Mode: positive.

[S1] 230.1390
230.1392	100% "C12H16N5+ (precursor)"
124.0870	35% "C6H10N3+"
148.0852	25%
82.0649	14% "C5H8N+"
149.0819	13% "C7H9N4+"
42.0337	10% "C2H4N+"
135.0010	8%
66.0339	8% "C4H4N+"
212.2347	6%
189.1121	5% "C10H13N4+"
Interpretation: The ion is C12H16N5+. Likely class: Diazines. (p = 0.94). Eluted at 128.5 min.

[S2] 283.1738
45.0335	100% "C2H5O+"
89.0597	58% "C4H9O2+ from *CCOCCO"
55.0544	21% "C4H7+"
125.1349	17%
95.0849	15% "C7H11+"
177.1214	12%
145.0979	9%
155.0824	8%
169.0834	7%
177.0838	2%
Interpretation: C12H26O7, seen as [M+H]+; assigned to Hexaethylene glycol, OCCOCCOCCOCCOCCOCCO. Likely class: Organooxygen compounds. (p = 0.91). Eluted at 128.0 min.
Chance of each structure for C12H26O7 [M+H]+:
Hexaethylene glycol, OCCOCCOCCOCCOCCOCCO (0.91)
other (0.09)

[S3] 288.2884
106.0860	100%
288.2897	54% "C17H38NO2+ (precursor)"
73.0290	32% "C3H5O2+"
88.0749	23%
43.0173	20% "C2H3O+"
229.1488	13%
85.0996	11%
71.0856	11% "C5H11+"
59.0474	7%
248.0315	7%
Interpretation: The ion is C17H38NO2+. (p = 1.00). Eluted at 128.7 min.

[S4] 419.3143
149.0236	100% "C8H5O3+"
85.1011	99% "C6H13+"
71.0865	83%
57.0699	58% "C4H9+"
43.0548	14% "C3H7+"
97.0647	14%
41.0378	12%
150.0246	11%
366.1529	10%
101.1160	8%
Interpretation: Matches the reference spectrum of Bis(3,5,5-trimethylhexyl) phthalate. Formula C26H42O4, ion [M+H]+, structure CC(CCOC(=O)c1ccccc1C(=O)OCCC(C)CC(C)(C)C)CC(C)(C)C. Ambiguous: Maxacalcitol (C=C1C(=CC=C2CCCC3(C)C2CCC3C(C)OCCC(C)(C)O)CC(O)CC1O) fits too. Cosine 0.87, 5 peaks. Eluted at 128.2 min.

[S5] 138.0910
138.0912	100% "C8H12NO+ (precursor)"
121.0876	55% "C8H11N+•"
41.0389	16% "C3H5+"
95.0706	15%
110.0965	11% "C7H12N+"
81.0567	9%
120.0785	9%
43.0175	7% "C2H3O+"
92.0492	7% "C6H6N+"
94.0637	5%
Interpretation: Likely formula C8H11NO ([M+H]+, ion C8H12NO+). (p = 0.71). Eluted at 128.3 min.
Chance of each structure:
2,4,6-Trimethylpyridine 1-oxide, Cc1cc(C)[n+]([O-])c(C)c1 as [M+H]+ (0.25)
1-hydroxy-2,4,5-trimethylpyridin-1-ium, Cc1cc(C)[n+](O)cc1C as [M]+ (0.13)
1-hydroxy-2,3,6-trimethylpyridin-1-ium, Cc1ccc(C)[n+](O)c1C as [M]+ (0.09)
1-hydroxy-2,3,4-trimethylpyridin-1-ium, Cc1cc[n+](O)c(C)c1C as [M]+ (0.07)
2,3,5-trimethyl-1-oxidopyridin-1-ium, Cc1cc(C)c(C)[n+]([O-])c1 as [M+H]+ (0.04)
other (0.42)

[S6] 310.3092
69.0703	100% "C5H9+"
57.0697	91% "C4H9+"
71.0863	90% "C5H11+"
83.0858	68% "C6H11+"
81.0705	63% "C6H9+"
97.1008	54% "C7H13+"
133.1012	39% "C10H13+"
72.0429	31%
109.0936	31%
238.0651	30%
Interpretation: The ion is C20H40NO+. May be an in-source fragment. (p = 0.99). Eluted at 128.0 min.

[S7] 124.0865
124.0867	100% "C6H10N3+ (precursor)"
42.0347	83% "C2H4N+"
83.0607	50% "C4H7N2+"
107.0624	18%
66.0331	10% "C4H4N+"
106.0629	4%
55.0538	3%
Interpretation: The ion is C6H10N3+. (p = 1.00). Eluted at 128.3 min.

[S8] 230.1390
230.1395	100% "C12H16N5+ (precursor)"
124.0875	67% "C6H10N3+"
107.0618	18%
149.0832	16%
148.0856	12% "C8H10N3+"
44.0502	7% "C2H6N+"
189.1090	6%
82.0638	5%
58.0642	4% "C3H8N+"
147.0900	3%
Interpretation: The ion is C12H16N5+. Likely class: Diazines. (p = 1.00). Eluted at 128.5 min.

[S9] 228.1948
95.0860	100% "C7H11+"
81.0690	32% "C6H9+"
67.0547	26% "C5H7+"
111.0806	15% "C7H11O+"
79.0555	14%
69.0708	13%
151.0360	12%
202.0807	11%
57.0695	11% "C4H9+"
147.1155	11% "C11H15+"
Interpretation: The ion is C13H26NO2+. (p = 1.00). Eluted at 128.4 min.

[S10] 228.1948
81.0694	100% "C6H9+"
95.0855	96% "C7H11+"
79.0544	69% "C6H7+"
83.0869	68%
189.0304	65%
69.0692	63% "C5H9+"
67.0528	58%
55.0537	58% "C4H7+"
133.0998	58%
91.0538	57% "C7H7+"
Interpretation: The ion is C13H26NO2+. (p = 0.99). Eluted at 127.8 min.

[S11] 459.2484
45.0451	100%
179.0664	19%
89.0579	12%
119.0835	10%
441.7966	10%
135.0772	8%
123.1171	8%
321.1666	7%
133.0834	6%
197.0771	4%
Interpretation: Not annotated. Eluted at 128.7 min.

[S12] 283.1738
45.0341	100% "C2H5O+"
89.0592	23% "C4H9O2+ from *CCOCCO"
69.0697	10% "C5H9+"
177.0851	10%
109.0638	10% "C7H9O+"
133.0894	8%
193.0054	7%
165.0912	6% "C10H13O2+"
193.1200	6%
64.9760	5%
Interpretation: C12H26O7, seen as [M+H]+; assigned to Hexaethylene glycol, OCCOCCOCCOCCOCCOCCO. Likely class: Organooxygen compounds. (p = 0.92). Eluted at 128.6 min.
Chance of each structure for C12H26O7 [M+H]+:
Hexaethylene glycol, OCCOCCOCCOCCOCCOCCO (0.92)
other (0.08)

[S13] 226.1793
109.1012	100% "C8H13+"
93.0699	93% "C7H9+"
81.0694	91% "C6H9+"
95.0854	68% "C7H11+"
173.1321	60% "C13H17+"
147.1164	39% "C11H15+"
85.0642	36% "C5H9O+"
121.1021	33%
111.0821	33%
131.0802	32%
Interpretation: The ion is C13H24NO2+. (p = 1.00). Eluted at 128.2 min.

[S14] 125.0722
84.0444	100% "C4H6NO+"
84.0617	28%
42.0346	28% "C2H4N+"
80.0484	17% "C5H6N+"
83.0581	16%
43.0191	12%
69.0347	11%
44.0138	10% "CH2NO+"
55.0177	8% "C3H3O+"
125.0687	6%
Interpretation: The ion is C6H9N2O+. (p = 0.91). Eluted at 128.7 min.

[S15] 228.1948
83.0859	100% "C6H11+"
95.0855	63% "C7H11+"
81.0701	48% "C6H9+"
109.1010	31% "C8H13+"
96.0800	19% "C6H10N+"
55.0539	18% "C4H7+"
137.0956	16%
91.0513	14%
182.1161	11%
69.0343	11% "C4H5O+"
Interpretation: The ion is C13H26NO2+. (p = 1.00). Eluted at 128.4 min.

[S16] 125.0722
42.0342	100% "C2H4N+"
84.0436	38% "C4H6NO+"
80.0578	26%
84.0561	21%
83.0586	11%
55.0529	10%
65.0388	8% "C5H5+"
69.0431	7%
108.0423	7%
93.0574	6%
Interpretation: The ion is C6H9N2O+. (p = 0.91). Eluted at 128.1 min.

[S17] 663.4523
607.3932	100% "C38H56O4P+"
663.4506	74% "C42H64O4P+ (precursor)"
551.3240	57% "C34H48O4P+"
495.2651	54% "C30H40O4P+"
175.1284	17%
100.1124	17%
212.1951	15%
608.3917	14%
408.9608	14%
647.0574	13%
Interpretation: Likely formula C42H63O4P ([M+H]+, ion C42H64O4P+). Likely class: Organic phosphoric acids and derivatives. (p = 0.98). Eluted at 127.9 min.
Chance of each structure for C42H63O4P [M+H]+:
Tris(2,4-di-tert-butylphenyl)phosphate, CC(C)(C)c1ccc(OP(=O)(Oc2ccc(C(C)(C)C)cc2C(C)(C)C)Oc2ccc(C(C)(C)C)cc2C(C)(C)C)c(C(C)(C)C)c1 (0.30)
other (0.70)

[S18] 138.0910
138.0912	100% "C8H12NO+ (precursor)"
121.0882	93% "C8H11N+•"
55.0180	14% "C3H3O+"
80.0486	10% "C5H6N+"
81.0523	10%
79.0534	8% "C6H7+"
106.0673	7%
122.1498	4%
95.0713	3%
96.0434	3%
Interpretation: Likely formula C8H11NO ([M+H]+, ion C8H12NO+). (p = 0.97). Eluted at 128.3 min.
Chance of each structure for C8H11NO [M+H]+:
ON=C1CCC2=C1CCC2 (0.16)
other (0.84)

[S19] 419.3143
71.0857	100% "C5H11+"
85.1015	84% "C6H13+"
149.0225	68% "C8H5O3+"
57.0701	55% "C4H9+"
45.0465	19%
43.0545	13% "C3H7+"
41.0383	11%
139.0705	10%
99.0410	6%
190.0972	6%
Interpretation: Neutral formula C26H42O4 ([M+H]+); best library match Bis(3,5,5-trimethylhexyl) phthalate, SMILES CC(CCOC(=O)c1ccccc1C(=O)OCCC(C)CC(C)(C)C)CC(C)(C)C. No standard was run, so an isomer is possible. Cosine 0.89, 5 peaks. Eluted at 128.3 min.

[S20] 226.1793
81.0700	100% "C6H9+"
55.0545	75% "C4H7+"
43.0186	60% "C2H3O+"
69.0714	54%
83.0843	32%
107.0842	31%
180.1750	31% "C12H22N+"
119.0847	30% "C9H11+"
71.0486	29% "C4H7O+"
211.0558	23%
Interpretation: The ion is C13H24NO2+. (p = 1.00). Eluted at 128.7 min.

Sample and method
Source: Homo sapiens
MS platform: 6545 Q-TOF LC/MS
Study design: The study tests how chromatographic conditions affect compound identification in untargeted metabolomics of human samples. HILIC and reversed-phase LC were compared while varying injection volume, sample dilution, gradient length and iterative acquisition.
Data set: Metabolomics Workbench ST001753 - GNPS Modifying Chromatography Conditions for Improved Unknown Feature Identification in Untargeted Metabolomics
Tags: GNPS
Accession: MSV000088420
